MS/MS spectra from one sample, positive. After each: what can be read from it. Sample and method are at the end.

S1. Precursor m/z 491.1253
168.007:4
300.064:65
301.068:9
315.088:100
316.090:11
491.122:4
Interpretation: Ion C23H23O12+, likely [M+H]+ of C23H22O12; structure open. Class: Flavonoids. Estimated probability 1.00. Observed at 2.6 min.
Annotated peaks: 315.088: C17H15O6+ | 491.122: C23H23O12+ (precursor)

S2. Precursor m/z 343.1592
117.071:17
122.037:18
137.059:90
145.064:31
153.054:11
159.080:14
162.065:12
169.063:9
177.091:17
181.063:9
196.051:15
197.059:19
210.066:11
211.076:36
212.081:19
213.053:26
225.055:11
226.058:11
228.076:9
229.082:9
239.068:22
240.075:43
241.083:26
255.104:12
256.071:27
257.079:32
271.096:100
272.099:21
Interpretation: The ion is C20H23O5+. Estimated probability 0.99. Observed at 2.8 min.
Annotated peaks: 117.071: C9H9+ | 137.059: C8H9O2+ | 145.064: C10H9O+ | 153.054: C8H9O3+ | 159.080: C11H11O+ | 169.063: C12H9O+ | 177.091: C11H13O2+ | 181.063: C13H9O+ | 197.059: C13H9O2+ | 211.076: C14H11O2+ | 213.053: C13H9O3+ | 225.055: C14H9O3+ | 239.068: C15H11O3+ | 241.083: C15H13O3+ | 255.104: C16H15O3+ (C4H8O2 lost) | 257.079: C15H13O4+ (C5H10O lost) | 271.096: C16H15O4+ (C4H8O lost)

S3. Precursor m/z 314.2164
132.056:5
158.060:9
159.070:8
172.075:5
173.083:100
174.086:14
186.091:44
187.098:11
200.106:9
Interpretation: Ion C20H28NO2+, likely [M+H]+ of C20H27NO2; structure open. Class: Quinolines and derivatives. Estimated probability 0.92. Observed at 3.0 min.
Annotated peaks: 158.060: C10H8NO+ | 172.075: C11H10NO+ | 186.091: C12H12NO+ | 200.106: C13H14NO+
Chance of each structure for C20H27NO2 [M+H]+: 1-methyl-2-(9-oxodecyl)quinolin-4-one, CC(=O)CCCCCCCCc1cc(=O)c2ccccc2n1C: 30% | 1-methoxy-3-methyl-2-[(E)-non-2-enyl]quinolin-4-one, CCCCCCC=CCc1c(C)c(=O)c2ccccc2n1OC: 10% | other: 60%

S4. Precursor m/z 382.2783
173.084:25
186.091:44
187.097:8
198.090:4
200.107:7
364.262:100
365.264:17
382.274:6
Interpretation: Ion C25H36NO2+, likely [M+H]+ of C25H35NO2; structure open. Class: Quinolines and derivatives. Estimated probability 0.94. Observed at 3.6 min.
Annotated peaks: 186.091: C12H12NO+ | 198.090: C13H12NO+ | 200.107: C13H14NO+ | 364.262: C25H34NO+ (H2O lost) | 382.274: C25H36NO2+ (precursor)

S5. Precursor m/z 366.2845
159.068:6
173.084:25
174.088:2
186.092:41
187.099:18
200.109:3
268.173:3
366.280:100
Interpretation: Ion C25H36NO+, likely [M+H]+ of C25H35NO; structure open. Class: Quinolines and derivatives. Estimated probability 0.96. Observed at 4.4 min.
Annotated peaks: 186.092: C12H12NO+ | 268.173: C18H22NO+ (C7H14 lost) | 366.280: C25H36NO+ (precursor)
Chance of each structure for C25H35NO [M+H]+: 1-methyl-2-[(6Z,9Z)-pentadeca-6,9-dienyl]quinolin-4-one, CCCCCC=CCC=CCCCCCc1cc(=O)c2ccccc2n1C: 48% | other: 52%

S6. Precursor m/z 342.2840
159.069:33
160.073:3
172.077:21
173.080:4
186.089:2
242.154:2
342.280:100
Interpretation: Ion C23H36NO+, likely [M+H]+ of C23H35NO; structure open. Class: Quinolines and derivatives. Estimated probability 0.97. Observed at 4.5 min.
Annotated peaks: 172.077: C11H10NO+ | 242.154: C16H20NO+ | 342.280: C23H36NO+ (precursor)
Chance of each structure for C23H35NO [M+H]+: 2-tetradecyl-1H-quinolin-4-one, CCCCCCCCCCCCCCc1cc(=O)c2ccccc2[nH]1 (in silico): 11% | CC(C)CCCCCCCCCCCc1cc(=O)c2ccccc2[nH]1 (in silico): 4% | other: 85%

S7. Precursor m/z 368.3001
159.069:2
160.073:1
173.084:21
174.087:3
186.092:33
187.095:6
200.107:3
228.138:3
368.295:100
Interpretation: Ion C25H38NO+, likely [M+H]+ of C25H37NO; structure open. Class: Quinolines and derivatives. Estimated probability 0.98. Observed at 4.7 min.
Annotated peaks: 186.092: C12H12NO+ | 200.107: C13H14NO+ | 228.138: C15H18NO+ | 368.295: C25H38NO+ (precursor)
Chance of each structure for C25H37NO [M+H]+: CCCCCCC=CCCCCCCCc1cc(=O)c2ccccc2n1C (in silico): 13% | other: 87%

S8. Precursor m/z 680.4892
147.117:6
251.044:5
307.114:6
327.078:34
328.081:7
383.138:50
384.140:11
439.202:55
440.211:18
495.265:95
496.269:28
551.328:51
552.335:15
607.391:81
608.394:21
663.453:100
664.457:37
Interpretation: The ion is C42H67NO4P+. Estimated probability 0.94. Observed at 6.9 min.
Annotated peaks: 147.117: C11H15+ | 307.114: C23H15O+ | 383.138: C22H24O4P+ | 439.202: C26H32O4P+ | 495.265: C30H40O4P+ | 551.328: C34H48O4P+ | 607.391: C38H56O4P+ (C4H11N lost) | 663.453: C42H64O4P+ (NH3 lost)

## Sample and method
MS platform: Maxis II HD Bruker q-TOF
Material: 4-[3-(4-hydroxyphenyl)propyl]-3-methoxyphenol
Run type: standard
Data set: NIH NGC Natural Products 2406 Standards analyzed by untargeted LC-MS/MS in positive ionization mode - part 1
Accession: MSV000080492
